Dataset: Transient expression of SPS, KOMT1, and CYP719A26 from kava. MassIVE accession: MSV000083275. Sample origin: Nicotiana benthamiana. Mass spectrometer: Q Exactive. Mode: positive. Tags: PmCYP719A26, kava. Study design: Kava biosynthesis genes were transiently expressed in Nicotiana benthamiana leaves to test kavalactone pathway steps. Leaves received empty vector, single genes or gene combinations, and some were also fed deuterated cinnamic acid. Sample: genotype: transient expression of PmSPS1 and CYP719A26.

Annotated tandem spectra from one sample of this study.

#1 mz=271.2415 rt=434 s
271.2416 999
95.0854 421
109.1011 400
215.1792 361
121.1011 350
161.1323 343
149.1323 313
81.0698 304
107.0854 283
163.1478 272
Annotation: The ion is C20H31+.
Fragment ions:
m/z 81.0698 C6H9+
m/z 95.0854 C7H11+
m/z 107.0854 C8H11+
m/z 109.1011 C8H13+
m/z 121.1011 C9H13+
m/z 149.1323 C11H17+
m/z 161.1323 C12H17+
m/z 163.1478 C12H19+
m/z 215.1792 C16H23+ (C4H8 lost)
m/z 271.2416 C20H31+ precursor

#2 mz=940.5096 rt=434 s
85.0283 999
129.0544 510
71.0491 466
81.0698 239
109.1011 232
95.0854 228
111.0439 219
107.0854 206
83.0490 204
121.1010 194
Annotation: [M+NH4]+ of C44H74O20: Hexsose-deoxyHexose + Hexsose-deoxyHexose + C20H32, C=CC(C)(CCC=C(C)CCC=C(C)CCC=C(C)COC1OC(COC2OC(C)C(O)C(O)C2O)C(O)C(O)C1O)OC1OC(CO)C(OC2OC(C)C(O)C(O)C2O)C(O)C1O, or an isomer much like it.
Fragment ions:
m/z 71.0491 C4H7O+
m/z 81.0698 C6H9+
m/z 83.0490 C5H7O+
m/z 85.0283 C4H5O2+
m/z 95.0854 C7H11+
m/z 107.0854 C8H11+
m/z 109.1011 C8H13+
m/z 111.0439 C6H7O2+
m/z 121.1010 C9H13+
m/z 129.0544 C6H9O3+

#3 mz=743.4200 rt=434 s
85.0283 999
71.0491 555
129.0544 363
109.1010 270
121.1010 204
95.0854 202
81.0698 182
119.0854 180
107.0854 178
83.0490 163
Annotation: The ion is C38H63O14+.
Fragment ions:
m/z 71.0491 C4H7O+
m/z 81.0698 C6H9+
m/z 83.0490 C5H7O+
m/z 85.0283 C4H5O2+
m/z 95.0854 C7H11+
m/z 107.0854 C8H11+
m/z 109.1010 C8H13+
m/z 119.0854 C9H11+
m/z 121.1010 C9H13+
m/z 129.0544 C6H9O3+

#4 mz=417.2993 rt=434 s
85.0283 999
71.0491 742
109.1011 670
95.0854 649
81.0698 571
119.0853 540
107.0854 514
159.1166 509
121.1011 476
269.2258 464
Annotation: The ion is C26H41O4+.
Fragment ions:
m/z 71.0491 C4H7O+
m/z 81.0698 C6H9+
m/z 85.0283 C4H5O2+
m/z 95.0854 C7H11+
m/z 107.0854 C8H11+
m/z 109.1011 C8H13+
m/z 119.0853 C9H11+
m/z 121.1011 C9H13+
m/z 159.1166 C12H15+
m/z 269.2258 C20H29+

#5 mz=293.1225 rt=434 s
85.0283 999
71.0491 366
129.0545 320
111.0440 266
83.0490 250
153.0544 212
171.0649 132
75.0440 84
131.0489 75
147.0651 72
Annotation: The ion is C12H21O8+.
Fragment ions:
m/z 71.0491 C4H7O+
m/z 75.0440 C3H7O2+
m/z 83.0490 C5H7O+
m/z 85.0283 C4H5O2+
m/z 111.0440 C6H7O2+
m/z 129.0545 C6H9O3+
m/z 131.0489 C9H7O+
m/z 147.0651 C6H11O4+
m/z 153.0544 C8H9O3+
m/z 171.0649 C8H11O4+

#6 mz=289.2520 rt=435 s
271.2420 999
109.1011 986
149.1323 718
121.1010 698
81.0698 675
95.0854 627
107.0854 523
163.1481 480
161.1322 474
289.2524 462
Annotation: The ion is C20H33O+.
Fragment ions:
m/z 81.0698 C6H9+
m/z 95.0854 C7H11+
m/z 107.0854 C8H11+
m/z 109.1011 C8H13+
m/z 121.1010 C9H13+
m/z 149.1323 C11H17+
m/z 161.1322 C12H17+
m/z 163.1481 C12H19+
m/z 271.2420 C20H31+ (H2O lost)
m/z 289.2524 C20H33O+ precursor

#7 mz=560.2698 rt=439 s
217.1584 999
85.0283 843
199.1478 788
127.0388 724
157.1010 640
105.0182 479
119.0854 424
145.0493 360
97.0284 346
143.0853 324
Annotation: Ion C26H42NO12+, likely [M+NH4]+ of C26H38O12; structure open.
Fragment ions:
m/z 85.0283 C4H5O2+
m/z 97.0284 C5H5O2+
m/z 105.0182 C3H5O4+
m/z 119.0854 C9H11+
m/z 127.0388 C6H7O3+
m/z 143.0853 C11H11+
m/z 145.0493 C6H9O4+
m/z 157.1010 C12H13+
m/z 199.1478 C15H19+
m/z 217.1584 C15H21O+

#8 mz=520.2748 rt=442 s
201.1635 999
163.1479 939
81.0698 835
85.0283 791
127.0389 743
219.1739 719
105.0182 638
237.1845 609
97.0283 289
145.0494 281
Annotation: Ion C24H42NO11+, likely [M+NH4]+ of C24H38O11; structure open.
Fragment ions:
m/z 81.0698 C6H9+
m/z 85.0283 C4H5O2+
m/z 97.0283 C5H5O2+
m/z 105.0182 C3H5O4+
m/z 127.0389 C6H7O3+
m/z 145.0494 C6H9O4+
m/z 163.1479 C12H19+
m/z 201.1635 C15H21+
m/z 219.1739 C15H23O+
m/z 237.1845 C15H25O2+

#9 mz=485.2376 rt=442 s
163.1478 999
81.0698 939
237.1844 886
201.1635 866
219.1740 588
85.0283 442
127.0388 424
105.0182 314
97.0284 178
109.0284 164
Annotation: The ion is C24H37O10+.
Fragment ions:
m/z 81.0698 C6H9+
m/z 85.0283 C4H5O2+
m/z 97.0284 C5H5O2+
m/z 105.0182 C3H5O4+
m/z 109.0284 C6H5O2+
m/z 127.0388 C6H7O3+
m/z 163.1478 C12H19+
m/z 201.1635 C15H21+
m/z 219.1740 C15H23O+
m/z 237.1844 C15H25O2+

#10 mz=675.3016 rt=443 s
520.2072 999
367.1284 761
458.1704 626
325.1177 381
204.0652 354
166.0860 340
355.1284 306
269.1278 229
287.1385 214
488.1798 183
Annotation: Ion C36H43N4O9+, likely [M+H]+ of C36H42N4O9; structure open.
Fragment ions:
m/z 166.0860 C9H12NO2+
m/z 204.0652 C11H10NO3+
m/z 269.1278 C16H17N2O2+
m/z 287.1385 C16H19N2O3+
m/z 325.1177 C18H17N2O4+
m/z 355.1284 C19H19N2O5+
m/z 367.1284 C20H19N2O5+
m/z 458.1704 C26H24N3O5+
m/z 488.1798 C27H26N3O6+
m/z 520.2072 C28H30N3O7+

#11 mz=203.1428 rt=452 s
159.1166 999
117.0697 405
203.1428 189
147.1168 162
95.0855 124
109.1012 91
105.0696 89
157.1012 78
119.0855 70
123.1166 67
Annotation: The ion is C14H19O+.
Fragment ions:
m/z 95.0855 C7H11+
m/z 105.0696 C8H9+ (C6H10O lost)
m/z 109.1012 C8H13+ (C6H6O lost)
m/z 117.0697 C9H9+ (C5H10O lost)
m/z 119.0855 C9H11+ (C5H8O lost)
m/z 123.1166 C9H15+ (C5H4O lost)
m/z 147.1168 C11H15+ (C3H4O lost)
m/z 157.1012 C12H13+ (C2H6O lost)
m/z 159.1166 C12H15+ (C2H4O lost)
m/z 203.1428 C14H19O+ precursor
Ranked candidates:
5-(4-propan-2-ylphenyl)pentanoic acid, CC(C)c1ccc(CCCCC(=O)O)cc1 as [M+H-H2O]+ (35%)
3-(3-methyl-2,3-dihydro-1H-inden-5-yl)butanal, CC(CC=O)c1ccc2c(c1)C(C)CC2 as [M+H]+ (7%)
3-[4-(2-hydroxy-2-methylpropyl)phenyl]butanal, CC(CC=O)c1ccc(CC(C)(C)O)cc1 as [M+H-H2O]+ (6%)
something else (52%)

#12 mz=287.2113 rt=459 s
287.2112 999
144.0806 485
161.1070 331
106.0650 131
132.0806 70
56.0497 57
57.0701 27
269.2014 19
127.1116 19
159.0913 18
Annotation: Level 3: related to the [M+H]+ ion of Trp-C8:0, CCCCCCCC(=O)NC(Cc1c[nH]c2ccccc12)C(=O)O, with -CO2 (-43.9898 Da). (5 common, 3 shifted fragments) Formula C18H26N2O, [M+H]+. The link is tentative.
Fragment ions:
m/z 127.1116 C8H15O+
m/z 132.0806 C9H10N+
m/z 144.0806 C10H10N+
m/z 159.0913 C10H11N2+
m/z 161.1070 C10H13N2+
m/z 269.2014 C18H25N2+ (H2O lost)
m/z 287.2112 C18H27N2O+ precursor

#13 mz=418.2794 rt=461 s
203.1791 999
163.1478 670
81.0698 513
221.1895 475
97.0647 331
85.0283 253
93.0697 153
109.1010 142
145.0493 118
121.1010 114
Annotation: Level 3: related to the [M+NH4]+ ion of 2-[(2E)-4-hydroxy-3,7-dimethylocta-2,6-dienoxy]-6-(hydroxymethyl)oxane-3,4,5-triol, CC(C)=CCC(O)C(C)=CCOC1OC(CO)C(O)C(O)C1O, with +C5H8 (+68.0626 Da). 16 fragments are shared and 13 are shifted. Likely C21H36O7, observed as [M+NH4]+. The formula is firmer than the structure.
Fragment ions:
m/z 81.0698 C6H9+
m/z 85.0283 C4H5O2+
m/z 93.0697 C7H9+
m/z 97.0647 C6H9O+
m/z 109.1010 C8H13+
m/z 121.1010 C9H13+
m/z 145.0493 C6H9O4+
m/z 163.1478 C12H19+
m/z 203.1791 C15H23+
m/z 221.1895 C15H25O+

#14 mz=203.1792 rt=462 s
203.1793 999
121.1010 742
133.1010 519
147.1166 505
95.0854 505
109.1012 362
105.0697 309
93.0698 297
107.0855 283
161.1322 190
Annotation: The ion is C15H23+.
Fragment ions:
m/z 93.0698 C7H9+
m/z 95.0854 C7H11+
m/z 105.0697 C8H9+ (C7H14 lost)
m/z 107.0855 C8H11+ (C7H12 lost)
m/z 109.1012 C8H13+ (C7H10 lost)
m/z 121.1010 C9H13+ (C6H10 lost)
m/z 133.1010 C10H13+ (C5H10 lost)
m/z 147.1166 C11H15+ (C4H8 lost)
m/z 161.1322 C12H17+ (C3H6 lost)
m/z 203.1793 C15H23+ precursor

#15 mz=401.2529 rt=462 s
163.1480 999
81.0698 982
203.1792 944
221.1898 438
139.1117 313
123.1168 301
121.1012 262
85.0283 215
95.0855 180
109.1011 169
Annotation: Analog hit: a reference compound | CC(=O)CCC1=C(C)C(OC2OC(CO)C(O)C(O)C2O)C(O)CC1(C)C | [M+H-H2O]+ | delta +30.0470 | +C2H6. 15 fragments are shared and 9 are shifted. That gives C21H37O7+. Treat the relationship as a lead only.
Fragment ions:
m/z 81.0698 C6H9+
m/z 85.0283 C4H5O2+
m/z 95.0855 C7H11+
m/z 109.1011 C8H13+
m/z 121.1012 C9H13+
m/z 123.1168 C9H15+
m/z 139.1117 C9H15O+
m/z 163.1480 C12H19+
m/z 203.1792 C15H23+
m/z 221.1898 C15H25O+

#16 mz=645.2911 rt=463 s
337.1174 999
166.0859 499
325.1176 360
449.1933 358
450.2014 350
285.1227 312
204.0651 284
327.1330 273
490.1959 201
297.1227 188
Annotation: Ion C35H41N4O8+, likely [M+H]+ of C35H40N4O8; structure open.
Fragment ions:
m/z 166.0859 C9H12NO2+
m/z 204.0651 C11H10NO3+
m/z 285.1227 C16H17N2O3+
m/z 297.1227 C17H17N2O3+
m/z 325.1176 C18H17N2O4+
m/z 327.1330 C18H19N2O4+
m/z 337.1174 C19H17N2O4+
m/z 449.1933 C25H27N3O5+•
m/z 450.2014 C25H28N3O5+
m/z 490.1959 C27H28N3O6+
Ranked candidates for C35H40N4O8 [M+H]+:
C=CC1=C(C)C(Cc2[nH]c(C3c4[nH]c(Cc5[nH]c(C=O)c(C)c5CCO)c(C)c4C(=O)C3C(=O)OC)c(CCC(=O)O)c2C)NC1=O (48%)
something else (52%)

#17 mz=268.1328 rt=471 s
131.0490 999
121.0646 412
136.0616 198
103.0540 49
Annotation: The ion is C17H18NO2+. Likely class: Cinnamic acids and derivatives.
Fragment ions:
m/z 103.0540 C8H7+
m/z 121.0646 C8H9O+
m/z 131.0490 C9H7O+

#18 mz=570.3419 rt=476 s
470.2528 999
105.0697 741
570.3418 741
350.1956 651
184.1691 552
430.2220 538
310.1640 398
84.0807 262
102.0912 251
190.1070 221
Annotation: Precursor ion composition C33H48NO7+; no structure assigned.
Fragment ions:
m/z 84.0807 C5H10N+
m/z 102.0912 C5H12NO+
m/z 105.0697 C8H9+
m/z 184.1691 C11H22NO+
m/z 190.1070 C8H16NO4+
m/z 310.1640 C16H24NO5+
m/z 350.1956 C19H28NO5+
m/z 430.2220 C24H32NO6+
m/z 470.2528 C27H36NO6+
m/z 570.3418 C33H48NO7+ precursor

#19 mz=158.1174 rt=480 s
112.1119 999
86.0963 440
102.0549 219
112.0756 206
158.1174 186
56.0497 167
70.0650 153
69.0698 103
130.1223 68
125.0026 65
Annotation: Ion C8H16NO2+, likely [M+H]+ of C8H15NO2; structure open.
Fragment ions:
m/z 56.0497 C3H6N+
m/z 69.0698 C5H9+ (C3H7NO2 lost)
m/z 70.0650 C4H8N+ (C4H8O2 lost)
m/z 86.0963 C5H12N+ (C3H4O2 lost)
m/z 102.0549 C4H8NO2+ (C4H8 lost)
m/z 112.0756 C6H10NO+ (C2H6O lost)
m/z 112.1119 C7H14N+ (CH2O2 lost)
m/z 130.1223 C7H16NO+ (CO lost)
m/z 158.1174 C8H16NO2+ precursor
Ranked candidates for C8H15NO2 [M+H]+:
2-(ethenylamino)-4-methylpentanoic acid, C=CNC(CC(C)C)C(=O)O (6%)
2-methyl-4-(2-methylpropyl)-1,3-oxazolidin-5-one, CC(C)CC1NC(C)OC1=O (4%)
something else (90%)

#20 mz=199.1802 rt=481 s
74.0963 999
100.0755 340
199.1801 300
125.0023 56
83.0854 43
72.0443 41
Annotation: Ion C11H23N2O+, likely [M+H]+ of C11H22N2O; structure open. Likely class: Organic carbonic acids and derivatives.
Fragment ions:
m/z 72.0443 C3H6NO+
m/z 74.0963 C4H12N+
m/z 83.0854 C6H11+
m/z 100.0755 C5H10NO+ (C6H13N lost)
m/z 199.1801 C11H23N2O+ precursor
Ranked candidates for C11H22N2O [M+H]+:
3-cyclohexyl-1,1-diethylurea, CCN(CC)C(=O)NC1CCCCC1 (20%)
something else (80%)
